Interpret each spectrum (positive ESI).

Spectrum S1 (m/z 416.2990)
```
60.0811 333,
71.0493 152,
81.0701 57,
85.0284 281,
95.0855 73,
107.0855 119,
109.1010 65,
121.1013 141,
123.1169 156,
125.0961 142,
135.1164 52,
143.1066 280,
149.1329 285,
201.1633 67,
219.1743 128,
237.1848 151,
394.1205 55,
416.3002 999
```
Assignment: [M+H]+ of CAR 15:1;O2, C22H41NO6 (rule-based lipid annotation). Only the carbons, unsaturation and extra oxygens of the chain are known. RT 3.9 min.
Annotated peaks: 60.0811 = C3H10N+ | 71.0493 = C4H7O+ | 81.0701 = C6H9+ | 85.0284 = C4H5O2+ | 95.0855 = C7H11+ | 107.0855 = C8H11+ | 109.1010 = C8H13+ | 121.1013 = C9H13+ | 123.1169 = C9H15+ | 125.0961 = C8H13O+ | 135.1164 = C10H15+ | 143.1066 = C8H15O2+ | 149.1329 = C11H17+ | 201.1633 = C15H21+ | 219.1743 = C15H23O+ | 237.1848 = C15H25O2+ | 416.3002 = C22H42NO6+ (precursor)

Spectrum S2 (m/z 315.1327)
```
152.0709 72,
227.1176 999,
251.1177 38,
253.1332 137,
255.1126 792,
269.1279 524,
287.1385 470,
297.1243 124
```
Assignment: Ion C17H19N2O4+, likely [M+H]+ of C17H18N2O4; structure open. (p = 0.80). RT 4.3 min.
Annotated peaks: 152.0709 = C8H10NO2+ | 227.1176 = C14H15N2O+ (loss of C3H4O3) | 253.1332 = C16H17N2O+ (loss of CH2O3) | 255.1126 = C15H15N2O2+ (loss of C2H4O2) | 269.1279 = C16H17N2O2+ (loss of CH2O2) | 287.1385 = C16H19N2O3+ (loss of CO) | 297.1243 = C17H17N2O3+ (loss of H2O)
Candidates for C17H18N2O4 [M+H]+, with the chance of each: C=CC1=C(C)C(=O)NC1=Cc1[nH]c(C=O)c(CCC(=O)O)c1C (0.27) | C=CC1=C(C)C(=Cc2[nH]c(C=O)c(CCC(=O)O)c2C)NC1=O (0.06) | other (0.67)

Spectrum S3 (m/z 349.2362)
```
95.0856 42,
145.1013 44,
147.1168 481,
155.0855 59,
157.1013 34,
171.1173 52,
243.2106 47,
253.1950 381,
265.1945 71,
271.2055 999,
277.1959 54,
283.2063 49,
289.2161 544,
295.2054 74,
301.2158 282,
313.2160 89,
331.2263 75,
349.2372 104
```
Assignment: Composition C21H33O4+; not identified further. (p = 1.00). RT 3.6 min.
Annotated peaks: 95.0856 = C7H11+ | 145.1013 = C11H13+ | 147.1168 = C11H15+ | 155.0855 = C12H11+ | 171.1173 = C13H15+ | 243.2106 = C18H27+ | 253.1950 = C19H25+ (loss of C2H8O4) | 265.1945 = C20H25+ (loss of CH8O4) | 271.2055 = C19H27O+ (loss of C2H6O3) | 277.1959 = C21H25+ (loss of H8O4) | 283.2063 = C20H27O+ (loss of CH6O3) | 289.2161 = C19H29O2+ (loss of C2H4O2) | 295.2054 = C21H27O+ (loss of 3 H2O) | 301.2158 = C20H29O2+ (loss of CH4O2) | 313.2160 = C21H29O2+ (loss of 2 H2O) | 331.2263 = C21H31O3+ (loss of H2O) | 349.2372 = C21H33O4+ (precursor)

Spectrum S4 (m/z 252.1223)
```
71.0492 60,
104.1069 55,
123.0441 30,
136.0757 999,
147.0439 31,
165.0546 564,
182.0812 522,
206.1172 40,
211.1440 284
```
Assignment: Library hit: Tyr-C4:0; C13H17NO4; [M+H]+; CCCC(=O)NC(Cc1ccc(O)cc1)C(=O)O. RT 3.4 min.
Annotated peaks: 71.0492 = C4H7O+ from *C(=O)CCC | 123.0441 = C7H7O2+ | 136.0757 = C8H10NO+ tyrosine immonium | 147.0439 = C9H7O2+ | 165.0546 = C9H9O3+ from *C(Cc1ccc(O)cc1)C(=O)O | 182.0812 = C9H12NO3+ from *NC(Cc1ccc(O)cc1)C(=O)O | 206.1172 = C12H16NO2+ (loss of CH2O2)

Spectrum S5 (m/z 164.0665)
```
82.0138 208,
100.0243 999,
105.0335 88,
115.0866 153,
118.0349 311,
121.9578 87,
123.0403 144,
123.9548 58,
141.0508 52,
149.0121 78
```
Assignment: Unknown. RT 4.3 min.

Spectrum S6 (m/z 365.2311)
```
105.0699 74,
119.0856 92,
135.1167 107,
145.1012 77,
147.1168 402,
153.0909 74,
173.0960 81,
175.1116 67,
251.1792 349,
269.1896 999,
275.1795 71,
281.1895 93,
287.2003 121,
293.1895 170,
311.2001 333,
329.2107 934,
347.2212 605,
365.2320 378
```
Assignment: Composition C21H33O5+; not identified further. (p = 1.00). RT 3.6 min.
Annotated peaks: 105.0699 = C8H9+ | 119.0856 = C9H11+ | 135.1167 = C10H15+ | 145.1012 = C11H13+ | 147.1168 = C11H15+ | 153.0909 = C9H13O2+ | 173.0960 = C12H13O+ | 175.1116 = C12H15O+ | 251.1792 = C19H23+ | 269.1896 = C19H25O+ (loss of C2H8O4) | 275.1795 = C21H23+ (loss of H10O5) | 281.1895 = C20H25O+ (loss of CH8O4) | 287.2003 = C19H27O2+ (loss of C2H6O3) | 293.1895 = C21H25O+ (loss of H8O4) | 311.2001 = C21H27O2+ (loss of 3 H2O) | 329.2107 = C21H29O3+ (loss of 2 H2O) | 347.2212 = C21H31O4+ (loss of H2O) | 365.2320 = C21H33O5+ (precursor)

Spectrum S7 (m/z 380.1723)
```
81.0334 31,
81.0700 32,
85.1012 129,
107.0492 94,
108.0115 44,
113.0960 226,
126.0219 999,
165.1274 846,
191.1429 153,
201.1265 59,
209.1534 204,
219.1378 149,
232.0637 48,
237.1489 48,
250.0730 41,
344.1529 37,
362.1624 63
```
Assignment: Ion C16H30NO7S+, likely [M+H]+ of C16H29NO7S; structure open. Likely class: Fatty Acyls. (p = 0.80). RT 4.2 min.
Annotated peaks: 85.1012 = C6H13+ | 107.0492 = C7H7O+ | 108.0115 = C2H6NO2S+ | 113.0960 = C7H13O+ | 126.0219 = C2H8NO3S+ | 165.1274 = C11H17O+ | 191.1429 = C13H19O+ | 201.1265 = C14H17O+ | 209.1534 = C13H21O2+ | 219.1378 = C14H19O2+ | 232.0637 = C9H14NO4S+ | 237.1489 = C14H21O3+ | 362.1624 = C16H28NO6S+ (loss of H2O)

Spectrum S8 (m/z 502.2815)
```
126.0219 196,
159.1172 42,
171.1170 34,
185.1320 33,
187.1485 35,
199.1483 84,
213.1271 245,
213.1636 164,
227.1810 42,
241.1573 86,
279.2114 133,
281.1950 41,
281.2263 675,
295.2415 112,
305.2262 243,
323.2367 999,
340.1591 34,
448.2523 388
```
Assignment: C25H43NO7S, [M+H]+: CC(CC(=O)NCCS(=O)(=O)O)C1CCC2C3C(O)CC4CC(O)CCC4(C)C3CC(O)C12C or an isomer (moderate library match). RT 4.2 min.
Annotated peaks: 126.0219 = C2H8NO3S+ | 159.1172 = C12H15+ | 171.1170 = C13H15+ | 185.1320 = C14H17+ | 187.1485 = C14H19+ | 199.1483 = C15H19+ | 213.1271 = C15H17O+ | 213.1636 = C16H21+ | 295.2415 = C22H31+ | 305.2262 = C23H29+ | 323.2367 = C23H31O+ | 448.2523 = C25H38NO4S+ (loss of 3 H2O)

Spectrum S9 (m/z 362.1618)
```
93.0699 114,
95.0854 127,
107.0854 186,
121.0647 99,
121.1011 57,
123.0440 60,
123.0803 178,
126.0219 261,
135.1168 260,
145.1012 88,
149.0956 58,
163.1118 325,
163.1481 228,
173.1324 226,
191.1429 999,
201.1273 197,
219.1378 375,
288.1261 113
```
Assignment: Composition C16H28NO6S+; not identified further. (p = 0.94). RT 4.2 min.
Annotated peaks: 93.0699 = C7H9+ | 95.0854 = C7H11+ | 107.0854 = C8H11+ | 121.0647 = C8H9O+ | 121.1011 = C9H13+ | 123.0440 = C7H7O2+ | 123.0803 = C8H11O+ | 126.0219 = C2H8NO3S+ | 135.1168 = C10H15+ | 145.1012 = C11H13+ | 149.0956 = C10H13O+ | 163.1118 = C11H15O+ | 163.1481 = C12H19+ | 173.1324 = C13H17+ | 191.1429 = C13H19O+ | 201.1273 = C14H17O+ | 219.1378 = C14H19O2+ | 288.1261 = C13H22NO4S+ (loss of C3H6O2)

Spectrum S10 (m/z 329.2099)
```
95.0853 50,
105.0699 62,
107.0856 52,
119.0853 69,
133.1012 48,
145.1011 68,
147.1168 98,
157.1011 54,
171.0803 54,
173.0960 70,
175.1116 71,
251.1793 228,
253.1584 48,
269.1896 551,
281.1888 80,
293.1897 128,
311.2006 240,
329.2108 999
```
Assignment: Composition C21H29O3+; not identified further. (p = 1.00). RT 3.6 min.
Annotated peaks: 95.0853 = C7H11+ | 105.0699 = C8H9+ | 107.0856 = C8H11+ | 119.0853 = C9H11+ | 133.1012 = C10H13+ | 145.1011 = C11H13+ | 147.1168 = C11H15+ | 157.1011 = C12H13+ | 171.0803 = C12H11O+ | 173.0960 = C12H13O+ | 175.1116 = C12H15O+ | 251.1793 = C19H23+ (loss of C2H6O3) | 253.1584 = C18H21O+ (loss of C3H8O2) | 269.1896 = C19H25O+ (loss of C2H4O2) | 293.1897 = C21H25O+ (loss of 2 H2O) | 311.2006 = C21H27O2+ (loss of H2O) | 329.2108 = C21H29O3+ (precursor)

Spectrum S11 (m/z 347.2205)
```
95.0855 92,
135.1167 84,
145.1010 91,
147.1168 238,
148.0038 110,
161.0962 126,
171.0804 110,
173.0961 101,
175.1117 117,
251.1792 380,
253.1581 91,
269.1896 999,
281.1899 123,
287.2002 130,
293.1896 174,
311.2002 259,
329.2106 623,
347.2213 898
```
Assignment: Composition C21H31O4+; not identified further. Likely class: Steroids and steroid derivatives. (p = 1.00). RT 3.6 min.
Annotated peaks: 95.0855 = C7H11+ | 135.1167 = C10H15+ | 145.1010 = C11H13+ | 147.1168 = C11H15+ | 161.0962 = C11H13O+ | 171.0804 = C12H11O+ | 173.0961 = C12H13O+ | 175.1117 = C12H15O+ | 251.1792 = C19H23+ (loss of C2H8O4) | 253.1581 = C18H21O+ (loss of C3H10O3) | 269.1896 = C19H25O+ (loss of C2H6O3) | 281.1899 = C20H25O+ (loss of CH6O3) | 287.2002 = C19H27O2+ (loss of C2H4O2) | 293.1896 = C21H25O+ (loss of 3 H2O) | 311.2002 = C21H27O2+ (loss of 2 H2O) | 329.2106 = C21H29O3+ (loss of H2O) | 347.2213 = C21H31O4+ (precursor)

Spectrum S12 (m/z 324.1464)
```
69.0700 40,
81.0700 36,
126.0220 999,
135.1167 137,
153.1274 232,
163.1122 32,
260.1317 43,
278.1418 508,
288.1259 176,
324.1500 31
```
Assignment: Ion C13H26NO6S+, likely [M+H]+ of C13H25NO6S; structure open. Likely class: Fatty Acyls. (p = 0.99). RT 3.6 min.
Annotated peaks: 126.0220 = C2H8NO3S+ | 135.1167 = C10H15+ | 153.1274 = C10H17O+ | 260.1317 = C12H22NO3S+ (loss of CH2O2 + H2O) | 278.1418 = C12H24NO4S+ (loss of CH2O2) | 288.1259 = C13H22NO4S+ (loss of 2 H2O) | 324.1500 = C13H26NO6S+ (precursor)
Candidates for C13H25NO6S [M+H]+, with the chance of each: O=C(O)CCCCCCCCCC(=O)NCCS(=O)(=O)O (in silico) (0.18) | other (0.82)

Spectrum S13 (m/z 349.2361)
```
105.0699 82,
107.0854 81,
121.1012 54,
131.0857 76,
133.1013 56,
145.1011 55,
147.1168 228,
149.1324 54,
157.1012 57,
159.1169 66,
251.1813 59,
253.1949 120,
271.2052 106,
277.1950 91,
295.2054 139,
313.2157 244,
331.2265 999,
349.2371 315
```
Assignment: Composition C21H33O4+; not identified further. (p = 1.00). RT 4.0 min.
Annotated peaks: 105.0699 = C8H9+ | 107.0854 = C8H11+ | 121.1012 = C9H13+ | 131.0857 = C10H11+ | 133.1013 = C10H13+ | 145.1011 = C11H13+ | 147.1168 = C11H15+ | 149.1324 = C11H17+ | 157.1012 = C12H13+ | 159.1169 = C12H15+ | 253.1949 = C19H25+ (loss of C2H8O4) | 271.2052 = C19H27O+ (loss of C2H6O3) | 277.1950 = C21H25+ (loss of H8O4) | 295.2054 = C21H27O+ (loss of 3 H2O) | 313.2157 = C21H29O2+ (loss of 2 H2O) | 331.2265 = C21H31O3+ (loss of H2O) | 349.2371 = C21H33O4+ (precursor)

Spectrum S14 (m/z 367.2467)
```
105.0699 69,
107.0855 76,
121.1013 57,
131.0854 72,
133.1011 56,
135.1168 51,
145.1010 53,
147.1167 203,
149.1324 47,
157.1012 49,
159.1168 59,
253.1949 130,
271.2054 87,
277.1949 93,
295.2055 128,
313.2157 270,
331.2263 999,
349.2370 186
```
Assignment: Level 3: related to the [M+H-H2O]+ ion of aphidicolin, CC1(CO)C(O)CCC2(C)C1CCC1CC3CC12CCC3(O)CO, with +CH2O2 (+46.0055 Da). That gives C21H35O5+. The formula is firmer than the structure. RT 4.0 min.
Annotated peaks: 105.0699 = C8H9+ | 107.0855 = C8H11+ | 121.1013 = C9H13+ | 131.0854 = C10H11+ | 133.1011 = C10H13+ | 135.1168 = C10H15+ | 145.1010 = C11H13+ | 147.1167 = C11H15+ | 149.1324 = C11H17+ | 157.1012 = C12H13+ | 159.1168 = C12H15+ | 313.2157 = C21H29O2+ (loss of 3 H2O) | 331.2263 = C21H31O3+ (loss of 2 H2O) | 349.2370 = C21H33O4+ (loss of H2O)

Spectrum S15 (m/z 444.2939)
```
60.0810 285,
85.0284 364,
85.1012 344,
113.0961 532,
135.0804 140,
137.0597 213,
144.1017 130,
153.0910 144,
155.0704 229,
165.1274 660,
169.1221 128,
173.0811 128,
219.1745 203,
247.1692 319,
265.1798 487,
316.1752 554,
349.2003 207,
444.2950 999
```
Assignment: Ion formula probably C23H42NO7+. (p = 0.76). RT 4.4 min.
Annotated peaks: 60.0810 = C3H10N+ | 85.0284 = C4H5O2+ | 85.1012 = C6H13+ | 113.0961 = C7H13O+ | 135.0804 = C9H11O+ | 137.0597 = C8H9O2+ | 144.1017 = C7H14NO2+ | 153.0910 = C9H13O2+ | 155.0704 = C8H11O3+ | 165.1274 = C11H17O+ | 169.1221 = C10H17O2+ | 173.0811 = C8H13O4+ | 219.1745 = C15H23O+ | 265.1798 = C16H25O3+ | 316.1752 = C15H26NO6+ | 349.2003 = C20H29O5+ (loss of C3H13NO2) | 444.2950 = C23H42NO7+ (precursor)

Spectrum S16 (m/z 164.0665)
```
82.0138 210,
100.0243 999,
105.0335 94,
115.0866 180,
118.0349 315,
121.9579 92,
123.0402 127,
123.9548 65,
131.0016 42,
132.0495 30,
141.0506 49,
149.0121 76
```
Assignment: No annotation. RT 4.2 min.

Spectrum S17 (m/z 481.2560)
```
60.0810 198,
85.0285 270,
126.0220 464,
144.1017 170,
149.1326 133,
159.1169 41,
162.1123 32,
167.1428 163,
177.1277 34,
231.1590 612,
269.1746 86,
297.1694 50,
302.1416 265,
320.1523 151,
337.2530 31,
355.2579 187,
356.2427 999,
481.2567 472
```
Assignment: Ion C21H41N2O8S+, likely [M+H]+ of C21H40N2O8S; structure open. (p = 0.93). RT 3.7 min.
Annotated peaks: 60.0810 = C3H10N+ | 85.0285 = C4H5O2+ | 126.0220 = C2H8NO3S+ | 144.1017 = C7H14NO2+ | 149.1326 = C11H17+ | 159.1169 = C12H15+ | 167.1428 = C11H19O+ | 231.1590 = C12H23O4+ | 269.1746 = C15H25O4+ | 297.1694 = C16H25O5+ | 302.1416 = C14H24NO4S+ | 320.1523 = C14H26NO5S+ | 355.2579 = C19H35N2O4+ | 356.2427 = C19H34NO5+ | 481.2567 = C21H41N2O8S+ (precursor)
Candidates for C21H40N2O8S [M+H]+, with the chance of each: C[N+](C)(C)CC(CC(=O)[O-])OC(=O)CCCCCCCCCCC(=O)NCCS(=O)(=O)O (in silico) (0.22) | other (0.78)

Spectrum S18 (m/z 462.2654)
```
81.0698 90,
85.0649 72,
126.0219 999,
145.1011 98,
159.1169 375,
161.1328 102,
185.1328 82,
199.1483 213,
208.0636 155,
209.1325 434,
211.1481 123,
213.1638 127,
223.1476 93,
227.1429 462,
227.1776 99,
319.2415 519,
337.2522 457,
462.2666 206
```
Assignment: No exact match. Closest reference: taurohyocholic acid, CC(CCC(=O)NCCS(=O)(=O)O)C1CCC2C3C(O)C(O)C4CC(O)CCC4(C)C3CCC12C ([M+H-2H2O]+ 480.2778), shifted by -18.0106 (-H2O). That gives C26H40NO4S+. Treat the relationship as a lead only. RT 3.9 min.
Annotated peaks: 81.0698 = C6H9+ | 85.0649 = C5H9O+ | 126.0219 = C2H8NO3S+ | 145.1011 = C11H13+ | 159.1169 = C12H15+ | 161.1328 = C12H17+ | 185.1328 = C14H17+ | 199.1483 = C15H19+ | 208.0636 = C7H14NO4S+ | 209.1325 = C16H17+ | 213.1638 = C16H21+ | 223.1476 = C17H19+ | 227.1429 = C16H19O+ | 319.2415 = C24H31+ | 337.2522 = C24H33O+ | 462.2666 = C26H40NO4S+ (precursor)

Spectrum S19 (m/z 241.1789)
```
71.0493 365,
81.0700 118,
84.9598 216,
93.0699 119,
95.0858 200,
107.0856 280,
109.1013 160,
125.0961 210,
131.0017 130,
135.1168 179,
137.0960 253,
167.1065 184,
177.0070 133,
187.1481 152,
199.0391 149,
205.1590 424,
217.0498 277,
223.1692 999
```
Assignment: Composition C14H25O3+; not identified further. (p = 0.99). RT 4.5 min.
Annotated peaks: 71.0493 = C4H7O+ | 81.0700 = C6H9+ | 93.0699 = C7H9+ | 95.0858 = C7H11+ | 107.0856 = C8H11+ | 109.1013 = C8H13+ | 125.0961 = C8H13O+ | 135.1168 = C10H15+ | 137.0960 = C9H13O+ | 167.1065 = C10H15O2+ (loss of C4H10O) | 187.1481 = C14H19+ (loss of 3 H2O) | 205.1590 = C14H21O+ (loss of 2 H2O) | 223.1692 = C14H23O2+ (loss of H2O)

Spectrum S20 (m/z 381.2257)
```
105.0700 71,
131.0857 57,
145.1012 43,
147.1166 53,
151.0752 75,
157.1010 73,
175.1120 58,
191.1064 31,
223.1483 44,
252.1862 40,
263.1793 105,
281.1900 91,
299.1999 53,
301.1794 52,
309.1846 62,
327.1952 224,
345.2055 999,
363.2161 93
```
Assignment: Ion formula probably C21H33O6+. Likely class: Steroids and steroid derivatives. (p = 0.78). RT 4.0 min.
Annotated peaks: 105.0700 = C8H9+ | 131.0857 = C10H11+ | 145.1012 = C11H13+ | 147.1166 = C11H15+ | 151.0752 = C9H11O2+ | 157.1010 = C12H13+ | 175.1120 = C12H15O+ | 263.1793 = C20H23+ | 281.1900 = C20H25O+ | 299.1999 = C20H27O2+ (loss of CH6O4) | 301.1794 = C19H25O3+ (loss of C2H8O3) | 309.1846 = C21H25O2+ (loss of H8O4) | 327.1952 = C21H27O3+ (loss of 3 H2O) | 345.2055 = C21H29O4+ (loss of 2 H2O) | 363.2161 = C21H31O5+ (loss of H2O)

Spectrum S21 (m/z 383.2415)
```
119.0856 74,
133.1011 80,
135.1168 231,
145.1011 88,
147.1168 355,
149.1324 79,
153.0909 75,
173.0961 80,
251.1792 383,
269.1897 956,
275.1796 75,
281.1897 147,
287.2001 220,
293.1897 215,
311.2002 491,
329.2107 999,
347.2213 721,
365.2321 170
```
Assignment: Composition C21H35O6+; not identified further. (p = 0.98). RT 3.6 min.
Annotated peaks: 119.0856 = C9H11+ | 133.1011 = C10H13+ | 135.1168 = C10H15+ | 145.1011 = C11H13+ | 147.1168 = C11H15+ | 149.1324 = C11H17+ | 153.0909 = C9H13O2+ | 173.0961 = C12H13O+ | 251.1792 = C19H23+ | 269.1897 = C19H25O+ | 281.1897 = C20H25O+ | 287.2001 = C19H27O2+ (loss of C2H8O4) | 293.1897 = C21H25O+ (loss of H10O5) | 311.2002 = C21H27O2+ (loss of H8O4) | 329.2107 = C21H29O3+ (loss of 3 H2O) | 347.2213 = C21H31O4+ (loss of 2 H2O) | 365.2321 = C21H33O5+ (loss of H2O)

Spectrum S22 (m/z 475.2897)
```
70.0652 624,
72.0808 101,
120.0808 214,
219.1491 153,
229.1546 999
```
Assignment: Composition C25H39N4O5+; not identified further. (p = 1.00). RT 3.8 min.
Annotated peaks: 70.0652 = C4H8N+ | 72.0808 = C4H10N+ | 120.0808 = C8H10N+ | 219.1491 = C13H19N2O+ | 229.1546 = C11H21N2O3+

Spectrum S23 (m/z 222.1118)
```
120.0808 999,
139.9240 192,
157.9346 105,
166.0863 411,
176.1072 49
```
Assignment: [M+H]+ of C12H15NO3; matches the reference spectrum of c1ccc(CC(NC(=O)CC)C(=O)O)cc1. RT 4.0 min.
Annotated peaks: 120.0808 = C8H10N+ phenylalanine immonium | 166.0863 = C9H12NO2+ from *NC(Cc1ccccc1)C(=O)O | 176.1072 = C11H14NO+ (loss of CH2O2)

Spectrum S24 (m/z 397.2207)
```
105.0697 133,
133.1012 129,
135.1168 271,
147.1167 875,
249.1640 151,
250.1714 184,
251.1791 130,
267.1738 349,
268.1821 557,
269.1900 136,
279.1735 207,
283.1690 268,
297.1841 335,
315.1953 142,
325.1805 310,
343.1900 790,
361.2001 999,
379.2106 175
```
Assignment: Ion C21H33O7+, likely [M+H]+ of C21H32O7; structure open. Likely class: Steroids and steroid derivatives. (p = 0.98). RT 3.8 min.
Annotated peaks: 105.0697 = C8H9+ | 133.1012 = C10H13+ | 135.1168 = C10H15+ | 147.1167 = C11H15+ | 249.1640 = C19H21+ | 250.1714 = C19H22+• | 251.1791 = C19H23+ | 267.1738 = C19H23O+ | 268.1821 = C19H24O+• | 269.1900 = C19H25O+ | 279.1735 = C20H23O+ | 283.1690 = C19H23O2+ | 297.1841 = C20H25O2+ | 315.1953 = C20H27O3+ (loss of CH6O4) | 325.1805 = C21H25O3+ (loss of H8O4) | 343.1900 = C21H27O4+ (loss of 3 H2O) | 361.2001 = C21H29O5+ (loss of 2 H2O) | 379.2106 = C21H31O6+ (loss of H2O)

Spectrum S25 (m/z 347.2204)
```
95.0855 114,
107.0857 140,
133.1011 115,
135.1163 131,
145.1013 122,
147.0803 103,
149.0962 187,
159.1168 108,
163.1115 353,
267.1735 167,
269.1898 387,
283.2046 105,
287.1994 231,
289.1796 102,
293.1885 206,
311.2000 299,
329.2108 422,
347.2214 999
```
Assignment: Composition C21H31O4+; not identified further. (p = 1.00). RT 4.2 min.
Annotated peaks: 95.0855 = C7H11+ | 107.0857 = C8H11+ | 133.1011 = C10H13+ | 135.1163 = C10H15+ | 145.1013 = C11H13+ | 147.0803 = C10H11O+ | 149.0962 = C10H13O+ | 159.1168 = C12H15+ | 163.1115 = C11H15O+ | 267.1735 = C19H23O+ (loss of C2H8O3) | 269.1898 = C19H25O+ (loss of C2H6O3) | 283.2046 = C20H27O+ (loss of CH2O2 + H2O) | 289.1796 = C18H25O3+ (loss of C3H6O) | 311.2000 = C21H27O2+ (loss of 2 H2O) | 329.2108 = C21H29O3+ (loss of H2O) | 347.2214 = C21H31O4+ (precursor)

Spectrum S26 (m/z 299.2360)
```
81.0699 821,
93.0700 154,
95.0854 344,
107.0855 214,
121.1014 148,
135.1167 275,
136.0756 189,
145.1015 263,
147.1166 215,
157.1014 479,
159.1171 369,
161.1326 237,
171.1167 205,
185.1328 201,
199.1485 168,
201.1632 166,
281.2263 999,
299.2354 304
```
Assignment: Composition C21H31O+; not identified further. (p = 1.00). RT 4.1 min.
Annotated peaks: 81.0699 = C6H9+ | 93.0700 = C7H9+ | 95.0854 = C7H11+ | 107.0855 = C8H11+ | 121.1014 = C9H13+ | 135.1167 = C10H15+ | 145.1015 = C11H13+ | 147.1166 = C11H15+ | 157.1014 = C12H13+ | 159.1171 = C12H15+ | 161.1326 = C12H17+ | 171.1167 = C13H15+ | 185.1328 = C14H17+ | 199.1485 = C15H19+ | 201.1632 = C15H21+ (loss of C6H10O) | 281.2263 = C21H29+ (loss of H2O) | 299.2354 = C21H31O+ (precursor)

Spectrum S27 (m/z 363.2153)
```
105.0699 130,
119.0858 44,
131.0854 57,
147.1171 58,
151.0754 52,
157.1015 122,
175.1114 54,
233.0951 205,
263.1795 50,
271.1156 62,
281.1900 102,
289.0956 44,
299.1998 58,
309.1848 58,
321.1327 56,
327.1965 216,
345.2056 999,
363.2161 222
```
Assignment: Ion C21H31O5+, likely [M+H]+ of C21H30O5; structure open. (p = 0.82). RT 4.0 min.
Annotated peaks: 105.0699 = C8H9+ | 119.0858 = C9H11+ | 131.0854 = C10H11+ | 147.1171 = C11H15+ | 151.0754 = C9H11O2+ | 157.1015 = C12H13+ | 175.1114 = C12H15O+ | 263.1795 = C20H23+ | 281.1900 = C20H25O+ (loss of CH6O4) | 299.1998 = C20H27O2+ (loss of CH2O2 + H2O) | 309.1848 = C21H25O2+ (loss of 3 H2O) | 327.1965 = C21H27O3+ (loss of 2 H2O) | 345.2056 = C21H29O4+ (loss of H2O) | 363.2161 = C21H31O5+ (precursor)
Candidates, with the chance of each: 17,21-dihydroxy-5beta-pregnane-3,11,20-trione, CC12CCC(=O)CC1CCC1C2C(=O)CC2(C)C1CCC2(O)C(=O)CO as [M+H]+ (0.07) | CC12CC(O)C(O)CC1CCC1C2C2CC3(C(O)O2)C(C(=O)CO)CCC13 as [M+H-H2O]+ (0.04) | Poststerone, CC(=O)C1CCC2(O)C3=CC(=O)C4CC(O)C(O)CC4(C)C3CCC12C as [M+H]+ (0.04) | 5beta-Dihydroaldosterone, CC12CCC(=O)CC1CCC1C2C(O)CC2(C=O)C(C(=O)CO)CCC12 as [M+H]+ (0.03) | other (0.82)

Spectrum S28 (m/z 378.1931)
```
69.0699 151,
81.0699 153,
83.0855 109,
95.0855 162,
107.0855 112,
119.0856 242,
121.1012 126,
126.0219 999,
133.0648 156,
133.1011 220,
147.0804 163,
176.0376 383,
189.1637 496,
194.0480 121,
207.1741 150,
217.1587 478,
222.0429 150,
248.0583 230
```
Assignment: Ion formula probably C17H32NO6S+. (p = 0.84). RT 4.5 min.
Annotated peaks: 69.0699 = C5H9+ | 81.0699 = C6H9+ | 83.0855 = C6H11+ | 95.0855 = C7H11+ | 107.0855 = C8H11+ | 119.0856 = C9H11+ | 121.1012 = C9H13+ | 126.0219 = C2H8NO3S+ | 133.0648 = C9H9O+ | 133.1011 = C10H13+ | 147.0804 = C10H11O+ | 176.0376 = C6H10NO3S+ | 189.1637 = C14H21+ | 194.0480 = C6H12NO4S+ | 207.1741 = C14H23O+ | 217.1587 = C15H21O+ | 222.0429 = C7H12NO5S+ | 248.0583 = C9H14NO5S+

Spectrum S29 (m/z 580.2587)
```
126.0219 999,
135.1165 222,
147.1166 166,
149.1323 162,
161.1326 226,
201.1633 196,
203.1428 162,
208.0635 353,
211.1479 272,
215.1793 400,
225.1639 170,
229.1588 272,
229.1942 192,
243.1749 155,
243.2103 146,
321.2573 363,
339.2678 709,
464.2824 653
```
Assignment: Level 3: C26H45NO9S2 | [M+H]+ | CC(CCC(=O)NCCS(=O)(=O)O)C1CCC2C3CCC4CC(OS(=O)(=O)O)CCC4(C)C3CC(O)C12C or isomer Alternative with the same formula: CC(CCC(=O)NCCS(=O)(=O)O)C1CCC2C3C(O)CC4CC(OS(=O)(=O)O)CCC4(C)C3CCC12C. RT 4.1 min.
Annotated peaks: 126.0219 = C2H8NO3S+ | 135.1165 = C10H15+ | 147.1166 = C11H15+ | 149.1323 = C11H17+ | 161.1326 = C12H17+ | 201.1633 = C15H21+ | 203.1428 = C14H19O+ | 208.0635 = C7H14NO4S+ | 211.1479 = C16H19+ | 215.1793 = C16H23+ | 225.1639 = C17H21+ | 229.1588 = C16H21O+ | 229.1942 = C17H25+ | 243.1749 = C17H23O+ | 243.2103 = C18H27+ | 321.2573 = C24H33+ | 339.2678 = C24H35O+

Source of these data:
Organism or sample type: Panthera leo
Instrument: Q Exactive
Study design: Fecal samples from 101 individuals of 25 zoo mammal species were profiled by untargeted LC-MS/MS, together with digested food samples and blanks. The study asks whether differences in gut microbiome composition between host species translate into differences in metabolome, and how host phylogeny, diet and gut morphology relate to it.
Material: feces
Extract: 50% methanol
Method: LC-MS/MS, Q Exactive, DDA
Title: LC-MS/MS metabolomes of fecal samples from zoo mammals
